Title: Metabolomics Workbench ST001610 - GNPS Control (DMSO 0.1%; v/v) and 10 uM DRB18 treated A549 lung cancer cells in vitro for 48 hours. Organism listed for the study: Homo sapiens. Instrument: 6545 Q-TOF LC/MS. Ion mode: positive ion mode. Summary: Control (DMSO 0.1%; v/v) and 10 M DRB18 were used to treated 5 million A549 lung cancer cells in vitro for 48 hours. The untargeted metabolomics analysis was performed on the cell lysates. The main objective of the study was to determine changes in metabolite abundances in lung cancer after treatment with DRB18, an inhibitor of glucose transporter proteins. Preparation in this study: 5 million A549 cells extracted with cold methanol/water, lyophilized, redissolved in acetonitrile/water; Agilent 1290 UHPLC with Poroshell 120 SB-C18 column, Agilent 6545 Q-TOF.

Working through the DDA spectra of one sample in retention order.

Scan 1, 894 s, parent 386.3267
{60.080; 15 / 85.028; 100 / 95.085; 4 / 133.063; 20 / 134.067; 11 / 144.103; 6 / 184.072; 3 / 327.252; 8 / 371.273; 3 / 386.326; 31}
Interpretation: CAR 15:0, C22H43NO4, [M+H]+; acylcarnitine by its class-specific fragments.
Annotated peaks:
  60.080: C3H10N+
  85.028: C4H5O2+
  144.103: C7H14NO2+
  327.252: C19H35O4+ loss of C3H9N
  386.326: precursor

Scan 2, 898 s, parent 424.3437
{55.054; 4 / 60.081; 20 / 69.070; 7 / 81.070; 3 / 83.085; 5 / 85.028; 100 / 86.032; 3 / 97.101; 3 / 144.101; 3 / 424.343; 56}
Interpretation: Composition C25H46NO4+; not identified further. Class: Fatty Acyls.
Annotated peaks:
  55.054: C4H7+
  60.081: C3H10N+
  69.070: C5H9+
  83.085: C6H11+
  85.028: C4H5O2+
  424.343: precursor

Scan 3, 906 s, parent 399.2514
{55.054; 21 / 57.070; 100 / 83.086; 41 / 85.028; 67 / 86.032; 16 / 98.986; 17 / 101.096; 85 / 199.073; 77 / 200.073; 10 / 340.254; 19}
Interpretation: Tentative: Tri(butoxyethyl)phosphate (C18H39O7P, [M+H]+), C(CCC)OCCOP(=O)(OCCOCCCC)OCCOCCCC, or a close isomer. (Organic phosphoric acids and derivatives).
Annotated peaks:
  55.054: C4H7+
  57.070: C4H9+
  83.086: C6H11+
  101.096: C6H13O+
  199.073: C6H16O5P+

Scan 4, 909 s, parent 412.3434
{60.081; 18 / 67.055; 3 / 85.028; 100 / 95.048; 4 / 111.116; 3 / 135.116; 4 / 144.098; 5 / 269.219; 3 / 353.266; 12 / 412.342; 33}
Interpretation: Fragments are those of a acylcarnitine. Mass fits CAR 17:1, C24H45NO4, as [M+H]+.
Annotated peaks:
  60.081: C3H10N+
  85.028: C4H5O2+
  412.342: precursor

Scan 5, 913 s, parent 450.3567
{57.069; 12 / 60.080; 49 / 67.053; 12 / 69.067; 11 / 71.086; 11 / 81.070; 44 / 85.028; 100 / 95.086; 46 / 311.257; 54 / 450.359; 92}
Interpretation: Lipid: CAR 20:3 (C27H47NO4, [M+H]+).
Annotated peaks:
  57.069: C4H9+
  60.080: C3H10N+
  71.086: C5H11+
  81.070: C6H9+
  85.028: C4H5O2+
  95.086: C7H11+
  311.257: C19H35O3+ loss of C8H13NO
  450.359: precursor

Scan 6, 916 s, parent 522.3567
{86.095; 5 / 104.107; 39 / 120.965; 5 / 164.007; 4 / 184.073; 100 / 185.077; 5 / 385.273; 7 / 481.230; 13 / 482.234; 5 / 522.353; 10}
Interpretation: [M+H]+ of LPC 18:1, C26H52NO7P (rule-based lipid annotation).
Annotated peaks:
  86.095: C5H12N+
  104.107: C5H14NO+
  184.073: C5H15NO4P+
  522.353: precursor

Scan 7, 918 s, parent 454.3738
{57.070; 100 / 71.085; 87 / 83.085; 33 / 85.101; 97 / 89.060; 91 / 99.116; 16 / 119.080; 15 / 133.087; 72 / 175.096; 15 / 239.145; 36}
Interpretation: Ion C23H52NO7+, likely [M+NH4]+ of C23H48O7; structure open. Class: Organooxygen compounds.
Chance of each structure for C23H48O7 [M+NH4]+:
  CCCCCCCCCCOCC(C)OCCOCCOCCOCCOCCO (in silico) (0.17)
  other (0.83)
Annotated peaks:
  57.070: C4H9+
  71.085: C5H11+
  83.085: C6H11+
  85.101: C6H13+
  89.060: C4H9O2+
  99.116: C7H15+
  133.087: C6H13O3+
  175.096: C8H15O4+

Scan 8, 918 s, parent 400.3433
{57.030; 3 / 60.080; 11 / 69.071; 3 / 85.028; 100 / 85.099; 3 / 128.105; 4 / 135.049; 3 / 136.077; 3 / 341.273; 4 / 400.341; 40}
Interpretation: Composition C23H46NO4+; not identified further. Class: Fatty Acyls.
Annotated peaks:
  60.080: C3H10N+
  85.028: C4H5O2+
  400.341: precursor

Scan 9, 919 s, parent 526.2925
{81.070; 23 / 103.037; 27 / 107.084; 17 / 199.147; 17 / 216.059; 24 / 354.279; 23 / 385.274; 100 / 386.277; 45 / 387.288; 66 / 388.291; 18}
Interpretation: [M+H]+ of LPE 22:6, C27H44NO7P (rule-based lipid annotation). Double-bond position and branching are not determined.
Annotated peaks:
  81.070: C6H9+
  199.147: C15H19+
  354.279: C24H36NO+ loss of C3H9O6P
  385.274: C25H37O3+ loss of C2H8NO4P
  387.288: C25H39O3+ loss of C2H6NO4P

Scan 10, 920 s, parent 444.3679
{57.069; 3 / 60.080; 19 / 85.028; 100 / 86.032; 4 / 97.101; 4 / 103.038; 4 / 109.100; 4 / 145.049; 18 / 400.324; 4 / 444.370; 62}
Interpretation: Lipid: CAR 18:0;O (C25H49NO5, [M+H]+).
Annotated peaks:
  60.080: C3H10N+
  85.028: C4H5O2+
  145.049: C6H9O4+
  444.370: precursor

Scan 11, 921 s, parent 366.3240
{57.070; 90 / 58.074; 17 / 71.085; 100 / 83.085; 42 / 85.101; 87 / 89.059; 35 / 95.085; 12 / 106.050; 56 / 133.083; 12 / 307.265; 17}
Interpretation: Composition C19H44NO5+; not identified further. Class: Organooxygen compounds.
Annotated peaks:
  57.070: C4H9+
  71.085: C5H11+
  83.085: C6H11+
  85.101: C6H13+
  95.085: C7H11+

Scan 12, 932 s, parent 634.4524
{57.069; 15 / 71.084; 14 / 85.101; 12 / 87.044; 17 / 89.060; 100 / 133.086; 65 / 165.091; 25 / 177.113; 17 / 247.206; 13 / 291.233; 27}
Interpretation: Formula C33H60O10, ion [M+NH4]+. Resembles Nonoxynol-9 (CCCCCCCCCc1ccc(OCCOCCOCCOCCOCCOCCOCCOCCOCCO)cc1) but not peak for peak; possibly an isomer. Compound class: Benzenoids > Phenol ethers.
Annotated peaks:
  85.101: C6H13+
  87.044: C4H7O2+
  89.060: C4H9O2+
  133.086: C6H13O3+
  165.091: C10H13O2+
  247.206: C17H27O+
  291.233: C19H31O2+

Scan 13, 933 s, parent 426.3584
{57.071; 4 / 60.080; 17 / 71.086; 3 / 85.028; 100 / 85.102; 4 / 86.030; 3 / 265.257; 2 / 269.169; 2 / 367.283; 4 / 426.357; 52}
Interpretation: Composition C25H48NO4+; not identified further. Class: Fatty Acyls.
Annotated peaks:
  60.080: C3H10N+
  85.028: C4H5O2+
  367.283: C22H39O4+ loss of C3H9N
  426.357: precursor

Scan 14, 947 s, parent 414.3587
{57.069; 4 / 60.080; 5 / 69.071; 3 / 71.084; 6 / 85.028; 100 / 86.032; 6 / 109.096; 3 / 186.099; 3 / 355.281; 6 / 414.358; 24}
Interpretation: [M+H]+ of CAR 17:0, C24H47NO4 (rule-based lipid annotation).
Annotated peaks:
  60.080: C3H10N+
  85.028: C4H5O2+
  414.358: precursor

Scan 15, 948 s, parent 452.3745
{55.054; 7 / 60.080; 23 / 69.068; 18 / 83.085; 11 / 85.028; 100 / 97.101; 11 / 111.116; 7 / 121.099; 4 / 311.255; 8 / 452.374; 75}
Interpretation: Composition C27H50NO4+; not identified further. Class: Fatty Acyls.
Annotated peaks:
  55.054: C4H7+
  60.080: C3H10N+
  83.085: C6H11+
  85.028: C4H5O2+
  97.101: C7H13+
  111.116: C8H15+
  452.374: precursor

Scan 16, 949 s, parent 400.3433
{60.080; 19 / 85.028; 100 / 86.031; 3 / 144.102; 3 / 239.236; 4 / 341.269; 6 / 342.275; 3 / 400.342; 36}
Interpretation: Composition C23H46NO4+; not identified further. Class: Fatty Acyls.
Annotated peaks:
  60.080: C3H10N+
  85.028: C4H5O2+
  341.269: C20H37O4+ loss of C3H9N
  400.342: precursor

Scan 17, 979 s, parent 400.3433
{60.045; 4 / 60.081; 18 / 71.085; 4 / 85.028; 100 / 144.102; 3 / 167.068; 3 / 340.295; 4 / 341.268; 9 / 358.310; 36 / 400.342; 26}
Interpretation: [M+H]+ of CAR 16:0, C23H45NO4 (rule-based lipid annotation).
Annotated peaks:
  60.081: C3H10N+
  71.085: C5H11+
  85.028: C4H5O2+
  341.268: C20H37O4+ loss of C3H9N
  400.342: precursor

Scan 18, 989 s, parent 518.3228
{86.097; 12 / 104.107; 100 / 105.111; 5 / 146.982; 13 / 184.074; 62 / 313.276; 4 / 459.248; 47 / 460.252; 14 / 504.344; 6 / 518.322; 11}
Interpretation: [M+Na]+ of C24H50NO7P. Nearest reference: LPC 16:0; the fit is partial. The spectrum gives chain length, not branching or attachment site. Class: lysophosphatidylcholine.
Annotated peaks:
  86.097: C5H12N+
  104.107: C5H14NO+
  146.982: C2H5NaO4P+
  459.248: C21H41NaO7P+ loss of C3H9N
  518.322: precursor

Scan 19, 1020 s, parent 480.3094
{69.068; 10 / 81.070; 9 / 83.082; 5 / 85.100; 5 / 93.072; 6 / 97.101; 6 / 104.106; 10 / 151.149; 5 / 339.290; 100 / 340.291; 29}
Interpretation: Lipid: LPE 18:1 (C23H46NO7P, [M+H]+).
Annotated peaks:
  81.070: C6H9+
  85.100: C6H13+
  97.101: C7H13+
  151.149: C11H19+
  339.290: C21H39O3+ loss of C2H8NO4P

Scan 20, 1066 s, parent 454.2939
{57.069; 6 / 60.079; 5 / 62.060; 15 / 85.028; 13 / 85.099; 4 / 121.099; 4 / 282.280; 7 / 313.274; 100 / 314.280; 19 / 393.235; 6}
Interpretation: Lipid: LPE 16:0 (C21H44NO7P, [M+H]+).
Annotated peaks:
  57.069: C4H9+
  62.060: C2H8NO+
  85.028: C4H5O2+
  282.280: C18H36NO+ loss of C3H9O6P
  313.274: C19H37O3+ loss of C2H8NO4P
